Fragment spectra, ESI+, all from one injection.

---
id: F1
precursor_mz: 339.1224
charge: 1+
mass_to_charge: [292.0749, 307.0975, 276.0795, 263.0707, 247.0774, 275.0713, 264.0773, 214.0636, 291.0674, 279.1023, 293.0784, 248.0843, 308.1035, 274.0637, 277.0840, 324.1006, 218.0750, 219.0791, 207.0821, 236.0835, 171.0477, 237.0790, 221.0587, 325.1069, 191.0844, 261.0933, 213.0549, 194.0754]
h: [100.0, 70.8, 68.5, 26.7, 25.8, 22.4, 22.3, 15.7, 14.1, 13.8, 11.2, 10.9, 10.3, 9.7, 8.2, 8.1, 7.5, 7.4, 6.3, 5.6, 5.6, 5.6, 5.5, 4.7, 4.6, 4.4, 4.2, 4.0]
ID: Terphenyllin, COc1cc(-c2ccc(O)cc2)c(OC)c(O)c1-c1ccc(O)cc1 or a close isomer (C20H18O5, [M+H]+). Likely class: Benzene and substituted derivatives. (p = 0.96). It comes off at 2.9 min.
Peak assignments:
- 325.1069: C19H17O5+ (loss of CH2)
- 307.0975: C19H15O4+ (loss of CH4O)
- 291.0674: C18H11O4+ (loss of C2H8O)
- 279.1023: C18H15O3+ (loss of C2H4O2)
- 275.0713: C18H11O3+ (loss of C2H8O2)
- 263.0707: C17H11O3+ (loss of C3H8O2)
- 261.0933: C18H13O2+ (loss of C2H6O3)
- 247.0774: C17H11O2+ (loss of C3H8O3)
- 221.0587: C15H9O2+ (loss of C5H10O3)
- 219.0791: C16H11O+ (loss of C4H8O4)
- 213.0549: C13H9O3+ (loss of C7H10O2)
- 207.0821: C15H11O+ (loss of C5H8O4)
- 191.0844: C15H11+ (loss of C5H8O5)
Chance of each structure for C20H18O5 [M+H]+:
- Terphenyllin, COc1cc(-c2ccc(O)cc2)c(OC)c(O)c1-c1ccc(O)cc1 (0.43)
- not listed (0.57)

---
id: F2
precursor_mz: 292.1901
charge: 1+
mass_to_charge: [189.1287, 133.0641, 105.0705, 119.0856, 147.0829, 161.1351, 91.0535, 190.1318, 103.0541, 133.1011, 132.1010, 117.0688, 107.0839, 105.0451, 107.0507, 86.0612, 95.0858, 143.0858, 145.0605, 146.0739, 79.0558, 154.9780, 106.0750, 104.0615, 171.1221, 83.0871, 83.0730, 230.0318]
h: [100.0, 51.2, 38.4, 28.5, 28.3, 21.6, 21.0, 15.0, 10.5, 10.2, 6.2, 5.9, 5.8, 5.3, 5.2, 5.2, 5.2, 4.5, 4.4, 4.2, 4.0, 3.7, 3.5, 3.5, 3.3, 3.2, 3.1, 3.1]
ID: Ion formula C17H26NO3+; adduct and structure open. Likely class: Pyrrolidines. (p = 1.00). It comes off at 3.2 min.
Peak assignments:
- 189.1287: C13H17O+ (loss of C4H9NO2)
- 143.0858: C11H11+ (loss of C6H15NO3)
- 133.1011: C10H13+ (loss of C7H13NO3)
- 133.0641: C9H9O+ (loss of C8H17NO2)
- 132.1010: C6H14NO2+ (loss of C11H12O)
- 119.0856: C9H11+ (loss of C8H15NO3)
- 117.0688: C9H9+ (loss of C8H17NO3)
- 107.0839: C8H11+ (loss of C9H15NO3)
- 107.0507: C7H7O+ (loss of C10H19NO2)
- 105.0705: C8H9+ (loss of C9H17NO3)
- 103.0541: C8H7+ (loss of C9H19NO3)
- 95.0858: C7H11+ (loss of C10H15NO3)
- 91.0535: C7H7+
- 86.0612: C4H8NO+

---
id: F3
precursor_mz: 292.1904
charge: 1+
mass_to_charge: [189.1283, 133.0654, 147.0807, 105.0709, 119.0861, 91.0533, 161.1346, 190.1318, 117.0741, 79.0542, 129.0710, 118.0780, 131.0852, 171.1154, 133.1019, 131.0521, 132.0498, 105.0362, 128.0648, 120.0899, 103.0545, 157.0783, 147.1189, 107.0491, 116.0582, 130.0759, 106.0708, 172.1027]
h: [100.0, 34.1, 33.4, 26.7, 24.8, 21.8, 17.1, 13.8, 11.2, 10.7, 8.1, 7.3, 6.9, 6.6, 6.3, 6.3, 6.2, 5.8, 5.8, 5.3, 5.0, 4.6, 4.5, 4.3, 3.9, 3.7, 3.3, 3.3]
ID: Ion formula C17H26NO3+; adduct and structure open. (p = 1.00). It comes off at 3.2 min.
Peak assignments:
- 189.1283: C13H17O+ (loss of C4H9NO2)
- 171.1154: C13H15+ (loss of C4H11NO3)
- 147.0807: C10H11O+ (loss of C7H15NO2)
- 133.1019: C10H13+ (loss of C7H13NO3)
- 133.0654: C9H9O+ (loss of C8H17NO2)
- 131.0852: C10H11+ (loss of C7H15NO3)
- 129.0710: C10H9+ (loss of C7H17NO3)
- 119.0861: C9H11+ (loss of C8H15NO3)
- 107.0491: C7H7O+ (loss of C10H19NO2)
- 105.0709: C8H9+ (loss of C9H17NO3)
- 103.0545: C8H7+ (loss of C9H19NO3)
- 91.0533: C7H7+
- 79.0542: C6H7+

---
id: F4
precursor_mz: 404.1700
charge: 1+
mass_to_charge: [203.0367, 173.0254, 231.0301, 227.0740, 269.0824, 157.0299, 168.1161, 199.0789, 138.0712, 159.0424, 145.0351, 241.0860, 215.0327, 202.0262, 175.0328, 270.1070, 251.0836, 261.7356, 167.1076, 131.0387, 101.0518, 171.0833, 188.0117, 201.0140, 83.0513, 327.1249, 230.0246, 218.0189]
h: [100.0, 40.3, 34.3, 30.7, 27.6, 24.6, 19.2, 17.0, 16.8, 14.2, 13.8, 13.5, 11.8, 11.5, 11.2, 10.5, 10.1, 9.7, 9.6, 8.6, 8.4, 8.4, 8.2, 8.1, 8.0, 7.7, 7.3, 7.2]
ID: Ion formula C21H26NO7+; adduct and structure open. Likely class: Coumarins and derivatives. (p = 1.00). It comes off at 3.3 min.
Peak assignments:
- 327.1249: C19H19O5+ (loss of C2H7NO2)
- 269.0824: C16H13O4+ (loss of C5H13NO3)
- 241.0860: C15H13O3+ (loss of C6H13NO4)
- 231.0301: C12H7O5+ (loss of C9H19NO2)
- 215.0327: C12H7O4+ (loss of C9H19NO3)
- 199.0789: C6H15O7+
- 167.1076: C10H15O2+
- 159.0424: C10H7O2+

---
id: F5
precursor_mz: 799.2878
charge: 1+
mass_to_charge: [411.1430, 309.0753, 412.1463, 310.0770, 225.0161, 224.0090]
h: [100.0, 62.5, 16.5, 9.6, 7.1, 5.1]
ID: Ion formula C42H48NaO14+; adduct and structure open. Likely class: Coumarins and derivatives. (p = 0.99). It comes off at 3.5 min.
Chance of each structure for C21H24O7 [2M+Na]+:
- Heraclenol 2'-(3-methylbutanoate), CC(C)CC(=O)OC(COc1c2occc2cc2ccc(=O)oc12)C(C)(C)O (0.07)
- CC(C)CC(=O)OC(C)(C)C(O)COc1c2occc2cc2ccc(=O)oc12 (in silico) (0.03)
- not listed (0.90)

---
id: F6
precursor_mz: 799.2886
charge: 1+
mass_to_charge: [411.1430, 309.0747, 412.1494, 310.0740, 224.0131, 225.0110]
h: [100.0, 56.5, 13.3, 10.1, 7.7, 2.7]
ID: Ion formula C42H48NaO14+; adduct and structure open. Likely class: Coumarins and derivatives. (p = 0.99). It comes off at 3.5 min.
Chance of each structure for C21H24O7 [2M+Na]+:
- Heraclenol 2'-(3-methylbutanoate), CC(C)CC(=O)OC(COc1c2occc2cc2ccc(=O)oc12)C(C)(C)O (0.07)
- CC(C)CC(=O)OC(C)(C)C(O)COc1c2occc2cc2ccc(=O)oc12 (in silico) (0.03)
- not listed (0.90)

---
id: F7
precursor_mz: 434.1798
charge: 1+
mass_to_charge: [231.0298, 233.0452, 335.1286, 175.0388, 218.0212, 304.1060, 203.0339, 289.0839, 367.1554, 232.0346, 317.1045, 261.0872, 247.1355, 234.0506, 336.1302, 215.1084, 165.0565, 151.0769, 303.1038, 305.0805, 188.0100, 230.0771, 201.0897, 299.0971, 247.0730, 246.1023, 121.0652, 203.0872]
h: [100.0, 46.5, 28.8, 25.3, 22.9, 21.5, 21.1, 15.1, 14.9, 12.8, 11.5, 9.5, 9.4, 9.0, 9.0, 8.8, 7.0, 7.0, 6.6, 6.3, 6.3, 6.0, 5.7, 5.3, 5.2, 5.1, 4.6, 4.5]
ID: Ion formula C22H28NO8+; adduct and structure open. (p = 0.99). It comes off at 3.6 min.
Peak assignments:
- 335.1286: C21H19O4+ (loss of CH9NO4)
- 305.0805: C19H13O4+ (loss of C3H15NO4)
- 304.1060: C12H18NO8+ (loss of C10H10)
- 303.1038: C20H15O3+ (loss of C2H13NO5)
- 289.0839: C19H13O3+ (loss of C3H15NO5)
- 233.0452: C12H9O5+
- 231.0298: C12H7O5+
- 215.1084: C14H15O2+
- 203.0872: C16H11+
- 203.0339: C11H7O4+
- 201.0897: C13H13O2+
- 175.0388: C10H7O3+
- 151.0769: C9H11O2+
- 121.0652: C8H9O+

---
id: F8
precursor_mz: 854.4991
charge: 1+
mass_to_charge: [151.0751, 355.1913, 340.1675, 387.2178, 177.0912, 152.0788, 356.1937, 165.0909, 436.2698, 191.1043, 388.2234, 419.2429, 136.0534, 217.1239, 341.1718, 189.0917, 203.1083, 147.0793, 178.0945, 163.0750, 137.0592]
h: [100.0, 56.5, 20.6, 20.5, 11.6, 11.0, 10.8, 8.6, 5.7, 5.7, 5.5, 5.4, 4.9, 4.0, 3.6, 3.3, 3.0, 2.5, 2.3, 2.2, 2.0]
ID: Ion formula C48H72NO12+; adduct and structure open. (p = 0.97). It comes off at 3.7 min.
Peak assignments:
- 436.2698: C24H38NO6+
- 419.2429: C24H35O6+
- 387.2178: C23H31O5+
- 355.1913: C22H27O4+
- 340.1675: C24H22NO+
- 177.0912: C11H13O2+
- 165.0909: C10H13O2+
- 151.0751: C9H11O2+

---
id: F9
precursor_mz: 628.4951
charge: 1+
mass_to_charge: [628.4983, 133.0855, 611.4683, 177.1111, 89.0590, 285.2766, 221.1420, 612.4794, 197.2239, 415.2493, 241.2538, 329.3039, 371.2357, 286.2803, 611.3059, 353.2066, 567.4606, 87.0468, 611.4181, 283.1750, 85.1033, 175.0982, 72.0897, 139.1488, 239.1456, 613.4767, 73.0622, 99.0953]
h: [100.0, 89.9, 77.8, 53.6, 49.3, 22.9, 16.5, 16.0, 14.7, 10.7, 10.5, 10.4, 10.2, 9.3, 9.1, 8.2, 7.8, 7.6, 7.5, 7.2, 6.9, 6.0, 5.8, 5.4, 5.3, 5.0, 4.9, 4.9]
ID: C32H70NO10+; most likely C32H66O10 as [M+NH4]+. No structure assigned. Likely class: Organooxygen compounds. (p = 0.94). It comes off at 4.6 min.
Peak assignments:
- 628.4983: precursor
- 611.4683: C32H67O10+ (loss of NH3)
- 415.2493: C18H39O10+
- 329.3039: C20H41O3+
- 285.2766: C18H37O2+
- 283.1750: C12H27O7+
- 241.2538: C16H33O+
- 239.1456: C17H19O+
- 177.1111: C8H17O4+
- 175.0982: C8H15O4+
- 139.1488: C10H19+
- 133.0855: C6H13O3+
- 89.0590: C4H9O2+
Chance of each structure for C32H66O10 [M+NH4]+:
- CCCCCCCCCCCCCCOCCOCCOCCOCCOCCOCCOCCOCCOCCO (0.47)
- not listed (0.53)

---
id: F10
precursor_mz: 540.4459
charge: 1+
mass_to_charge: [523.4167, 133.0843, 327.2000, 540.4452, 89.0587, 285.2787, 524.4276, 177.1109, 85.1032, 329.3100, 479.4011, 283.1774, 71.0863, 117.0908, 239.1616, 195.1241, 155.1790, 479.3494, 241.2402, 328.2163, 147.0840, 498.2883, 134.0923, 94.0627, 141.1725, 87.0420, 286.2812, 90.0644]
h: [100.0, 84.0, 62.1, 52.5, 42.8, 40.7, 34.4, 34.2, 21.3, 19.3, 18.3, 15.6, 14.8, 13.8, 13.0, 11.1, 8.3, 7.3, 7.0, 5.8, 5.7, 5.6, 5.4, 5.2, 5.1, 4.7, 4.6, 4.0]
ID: C28H62NO8+; most likely C28H58O8 as [M+NH4]+. No structure assigned. Likely class: Organooxygen compounds. (p = 0.92). It comes off at 4.6 min.
Peak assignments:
- 540.4452: precursor
- 523.4167: C28H59O8+ (loss of NH3)
- 327.2000: C14H31O8+
- 285.2787: C18H37O2+
- 239.1616: C14H23O3+
- 195.1241: C8H19O5+
- 155.1790: C11H23+
- 117.0908: C6H13O2+
- 71.0863: C5H11+
Chance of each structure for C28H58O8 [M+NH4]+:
- CCCCCCCCCCCCCCOCCOCCOCCOCCOCCOCCOCCO (0.52)
- not listed (0.48)

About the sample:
Acquired on: Maxis II HD Bruker q-TOF
Run type: standard
Material: methyl 2-(2,6-dihydroxy-4-methylbenzoyl)-3-hydroxy-5-methoxybenzoate
Data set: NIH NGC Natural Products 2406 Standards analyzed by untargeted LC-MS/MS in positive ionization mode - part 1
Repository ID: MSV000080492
